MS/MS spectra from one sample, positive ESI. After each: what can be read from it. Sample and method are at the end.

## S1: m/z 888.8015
575.5067;0.07 = C37H67O4+,577.5184;0.05 = C37H69O4+,587.5051;0.04 = C38H67O4+,589.5197;0.34 = C38H69O4+,591.5357;0.33 = C38H71O4+,601.5203;0.29 = C39H69O4+,603.5331;0.08 = C39H71O4+,615.5347;0.12 = C40H71O4+,870.8678;0.02,871.7761;0.06 = C56H103O6+ (NH3 lost),888.8016;1.00 = precursor
Annotation: Level 3: TG 53:3 | C56H102O6 | [M+NH4]+. Only the total of carbons and double bonds is known. tR 632 s.

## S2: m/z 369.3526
81.0714;0.03,95.0866;0.03 = C7H11+,109.1021;0.04 = C8H13+,119.0856;0.07 = C9H11+,121.1013;0.05 = C9H13+,123.1171;0.04 = C9H15+,133.1015;0.08 = C10H13+,135.1171;0.15 = C10H15+,147.1171;0.25 = C11H15+,149.1327;0.10 = C11H17+,159.1170;0.04 = C12H15+,161.1329;0.28 = C12H17+,163.1481;0.05 = C12H19+,173.1324;0.03 = C13H17+,175.1486;0.13 = C13H19+,179.1800;0.03 = C13H23+,187.1485;0.04 = C14H19+,189.1642;0.07 = C14H21+,193.1962;0.03 = C14H25+,201.1640;0.06 = C15H21+,203.1794;0.08 = C15H23+,205.1948;0.03 = C15H25+,215.1798;0.10 = C16H23+,217.1957;0.04 = C16H25+,219.2111;0.05 = C16H27+,229.1956;0.06 = C17H25+,233.2269;0.07 = C17H29+,243.2111;0.11 = C18H27+,245.2262;0.03 = C18H29+,247.2425;0.04 = C18H31+,257.2273;0.08 = C19H29+,259.2430;0.09 = C19H31+,273.2583;0.06 = C20H33+ (C7H12 lost),287.2743;0.08 = C21H35+ (C6H10 lost),313.2901;0.03 = C23H37+ (C4H8 lost),369.3524;1.00 = precursor
Annotation: Composition C27H45+; not identified further. Class: Steroids and steroid derivatives. (p = 1.00). tR 644 s.

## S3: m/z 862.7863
561.4873;0.14 = C36H65O4+,563.5031;0.42 = C36H67O4+,565.5188;0.41 = C36H69O4+,575.5031;0.37 = C37H67O4+,577.5190;0.24 = C37H69O4+,589.5182;0.51 = C38H69O4+,591.5352;0.04 = C38H71O4+,603.5345;0.26 = C39H71O4+,605.5514;0.02 = C39H73O4+,845.7568;0.03 = C54H101O6+ (NH3 lost),862.7840;1.00 = precursor
Annotation: triacylglycerol; TG 51:2; C54H100O6; [M+NH4]+. Sum composition; the individual chains are not resolved. tR 630 s.

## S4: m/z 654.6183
367.3364;0.25 = C27H43+,369.3508;1.00 = C27H45+,654.6151;0.29 = precursor
Annotation: cholesteryl ester; CE 17:1; C44H76O2; [M+NH4]+. Double-bond position and branching are not determined. tR 652 s.

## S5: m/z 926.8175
203.1804;0.01 = C15H23+,269.2269;0.01 = C20H29+,287.2385;0.02 = C20H31O+,289.2535;0.01 = C20H33O+,297.2589;0.01 = C22H33+,313.2735;0.02 = C19H37O3+,315.2692;0.03 = C22H35O+,339.2904;0.04 = C21H39O3+,341.3057;0.01 = C21H41O3+,575.5033;0.01 = C37H67O4+,577.5200;0.27 = C37H69O4+,579.5341;0.05 = C37H71O4+,599.5028;0.01 = C39H67O4+,603.5359;0.23 = C39H71O4+,605.5517;0.21 = C39H73O4+,625.5200;0.10 = C41H69O4+,627.5358;0.26 = C41H71O4+,629.5512;0.03 = C41H73O4+,653.5515;0.25 = C43H73O4+,891.7825;0.03 = C59H103O5+ (H2O + NH3 lost),909.7927;0.27 = C59H105O6+ (NH3 lost),923.8510;0.02,926.8165;1.00 = precursor
Annotation: Level 3: TG 56:5 | C59H104O6 | [M+NH4]+. tR 633 s.

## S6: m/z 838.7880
537.4859;0.22 = C34H65O4+,551.5013;0.26 = C35H67O4+,565.5182;0.49 = C36H69O4+,579.5341;0.19 = C37H71O4+,593.5493;0.02 = C38H73O4+,838.7839;1.00 = precursor
Annotation: triacylglycerol; TG 49:0; C52H100O6; [M+NH4]+. Only the total of carbons and double bonds is known. tR 640 s.

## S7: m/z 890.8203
575.5027;0.09 = C37H67O4+,577.5184;0.09 = C37H69O4+,589.5184;0.18 = C38H69O4+,591.5342;0.40 = C38H71O4+,593.5499;0.20 = C38H73O4+,603.5346;0.30 = C39H71O4+,605.5496;0.04 = C39H73O4+,617.5496;0.17 = C40H73O4+,873.7896;0.02 = C56H105O6+ (NH3 lost),890.8156;1.00 = precursor
Annotation: Level 3: TG 53:2 | C56H104O6 | [M+NH4]+. tR 643 s.

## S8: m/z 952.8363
203.1785;0.01 = C15H23+,269.2264;0.01 = C20H29+,287.2360;0.01 = C20H31O+,313.2516;0.02 = C22H33O+,339.2875;0.01 = C21H39O3+,341.3037;0.01 = C21H41O3+,367.3197;0.01 = C23H43O3+,577.5156;0.01,603.5308;0.03,605.5479;0.14 = C39H73O4+,625.5176;0.04 = C41H69O4+,627.5312;0.02 = C41H71O4+,629.5472;0.02 = C41H73O4+,631.5635;0.15 = C41H75O4+,633.5803;0.01 = C41H77O4+,651.5321;0.10 = C43H71O4+,653.5490;0.12 = C43H73O4+,655.5652;0.02 = C43H75O4+,679.5629;0.02 = C45H75O4+,917.7926;0.01 = C61H105O5+ (H2O + NH3 lost),935.8024;0.16 = C61H107O6+ (NH3 lost),952.8292;1.00 = precursor
Annotation: triacylglycerol; TG 58:6; C61H106O6; [M+NH4]+. Sum composition; the individual chains are not resolved. tR 636 s.

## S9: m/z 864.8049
551.5052;0.04 = C35H67O4+,563.5006;0.14 = C36H67O4+,565.5198;0.25 = C36H69O4+,577.5198;0.21 = C37H69O4+,579.5356;0.06 = C37H71O4+,591.5327;0.30 = C38H71O4+,593.5516;0.03 = C38H73O4+,605.5485;0.05 = C39H73O4+,607.5655;0.03 = C39H75O4+,864.8018;1.00 = precursor
Annotation: [M+NH4]+ of TG 51:1, C54H102O6 (rule-based lipid annotation). Sum composition; the individual chains are not resolved. tR 643 s.

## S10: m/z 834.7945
184.0731;0.28 = C9H12O4+•,533.5001;0.06,535.5053;0.14,537.5242;0.99 = C35H69O3+,547.4726;0.05,561.5257;0.73 = C37H69O3+,563.5413;0.13 = C37H71O3+,575.5012;0.17,577.5142;0.10,589.5557;0.09 = C39H73O3+,617.5957;0.07,774.5783;0.19,817.7639;0.13 = C53H101O5+ (NH3 lost),834.7927;1.00 = precursor
Annotation: Ion C53H104NO5+, likely [M+NH4]+ of C53H100O5; structure open. Class: Glycerolipids. (p = 0.97). tR 645 s.

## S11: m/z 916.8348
573.4879;0.02 = C37H65O4+,575.5064;0.01 = C37H67O4+,589.5222;0.02 = C38H69O4+,591.5347;0.02 = C38H71O4+,593.5533;0.02 = C38H73O4+,601.5204;0.11 = C39H69O4+,603.5345;0.10 = C39H71O4+,605.5483;0.01 = C39H73O4+,614.6247;0.01 = C42H80NO+,615.5315;0.07 = C40H71O4+,617.5496;0.21 = C40H73O4+,619.5677;0.15 = C40H75O4+,621.5859;0.01 = C40H77O4+,629.5511;0.04 = C41H73O4+,631.5682;0.01 = C41H75O4+,643.5660;0.02 = C42H75O4+,645.5791;0.01 = C42H77O4+,898.8942;0.08,899.8095;0.04 = C58H107O6+ (NH3 lost),916.8334;1.00 = precursor
Annotation: Lipid: TG 55:3 (C58H106O6, [M+NH4]+). tR 646 s.

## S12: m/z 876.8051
265.2523;0.07 = C18H33O+,575.5001;0.44 = C37H67O4+,577.5156;1.00,579.5292;0.42,603.5306;0.84,605.5413;0.08,859.7720;0.17 = C55H103O6+ (NH3 lost),874.0012;0.05,876.7964;0.68 = precursor
Annotation: Lipid: TG 52:2 (C55H102O6, [M+NH4]+). Sum composition; the individual chains are not resolved. tR 636 s.

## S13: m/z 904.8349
575.5034;0.12 = C37H67O4+,577.5191;0.08 = C37H69O4+,603.5339;0.73 = C39H71O4+,605.5493;0.55 = C39H73O4+,607.5652;0.41 = C39H75O4+,631.5663;0.18 = C41H75O4+,887.8073;0.04 = C57H107O6+ (NH3 lost),904.8307;1.00 = precursor
Annotation: triacylglycerol; TG 54:2; C57H106O6; [M+NH4]+. tR 650 s.

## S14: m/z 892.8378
549.4888;0.02 = C35H65O4+,563.5032;0.02 = C36H67O4+,565.5175;0.01 = C36H69O4+,575.3806;0.01,577.5180;0.07 = C37H69O4+,579.5361;0.05 = C37H71O4+,591.5348;0.19 = C38H71O4+,593.5496;0.18 = C38H73O4+,605.5499;0.11 = C39H73O4+,607.5662;0.02 = C39H75O4+,619.5645;0.11 = C40H75O4+,621.5803;0.03 = C40H77O4+,633.5817;0.02 = C41H77O4+,635.5960;0.01 = C41H79O4+,647.5931;0.01,827.6606;0.03,857.7086;0.03,892.8303;1.00 = precursor
Annotation: triacylglycerol; TG 53:1; C56H106O6; [M+NH4]+. Sum composition; the individual chains are not resolved. tR 656 s.

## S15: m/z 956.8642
573.4908;0.02 = C37H65O4+,599.5040;0.12 = C39H67O4+,601.5200;0.03 = C39H69O4+,605.5511;0.01 = C39H73O4+,627.5374;0.01 = C41H71O4+,629.5528;0.02 = C41H73O4+,633.5829;0.02 = C41H77O4+,655.5667;0.03 = C43H75O4+,657.5832;0.06 = C43H77O4+,659.5987;0.23 = C43H79O4+,661.6146;0.04 = C43H81O4+,683.6000;0.03 = C45H79O4+,871.7775;0.03 = C56H103O6+ (C5H11N lost),921.8264;0.01 = C61H109O5+ (H2O + NH3 lost),939.8391;0.10 = C61H111O6+ (NH3 lost),956.8661;1.00 = precursor
Annotation: [M+NH4]+ of TG 58:4, C61H110O6 (rule-based lipid annotation). tR 654 s.

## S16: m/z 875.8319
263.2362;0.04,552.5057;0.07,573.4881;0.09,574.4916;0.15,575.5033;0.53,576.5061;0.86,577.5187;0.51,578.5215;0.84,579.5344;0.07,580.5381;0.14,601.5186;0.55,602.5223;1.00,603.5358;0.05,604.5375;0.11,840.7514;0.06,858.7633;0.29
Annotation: No confident match or formula. tR 627 s.

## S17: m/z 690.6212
135.1172;0.07 = C10H15+,147.1171;0.09 = C11H15+,149.1328;0.05 = C11H17+,161.1325;0.10 = C12H17+,175.1483;0.07 = C13H19+,189.1639;0.05 = C14H21+,203.1798;0.06 = C15H23+,215.1801;0.05 = C16H23+,219.2110;0.04 = C16H27+,229.1956;0.04 = C17H25+,233.2269;0.07 = C17H29+,243.2111;0.11 = C18H27+,247.2426;0.05 = C18H31+,257.2269;0.07 = C19H29+,259.2423;0.07 = C19H31+,273.2582;0.05 = C20H33+,287.2738;0.07 = C21H35+,369.3506;1.00 = C27H45+,370.9012;0.16,673.5908;0.08 = C47H77O2+ (NH3 lost),690.6152;0.14 = precursor
Annotation: cholesteryl ester; CE 20:4; C47H76O2; [M+NH4]+. The chain is known only by its carbons and double bonds. tR 635 s.

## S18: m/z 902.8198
575.5032;0.04 = C37H67O4+,577.5193;0.07 = C37H69O4+,579.5337;0.07 = C37H71O4+,601.5190;0.43 = C39H69O4+,603.5336;0.49 = C39H71O4+,605.5498;0.33 = C39H73O4+,607.5634;0.04 = C39H75O4+,629.5502;0.12 = C41H73O4+,885.7918;0.09 = C57H105O6+ (NH3 lost),902.8152;1.00 = precursor
Annotation: Lipid: TG 54:3 (C57H104O6, [M+NH4]+). tR 641 s.

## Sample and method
Organism: Rattus norvegicus
Study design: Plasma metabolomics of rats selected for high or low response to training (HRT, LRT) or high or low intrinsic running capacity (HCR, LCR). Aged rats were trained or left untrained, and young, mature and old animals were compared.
Material: plasma
Method: RP LC-QTOF
Title: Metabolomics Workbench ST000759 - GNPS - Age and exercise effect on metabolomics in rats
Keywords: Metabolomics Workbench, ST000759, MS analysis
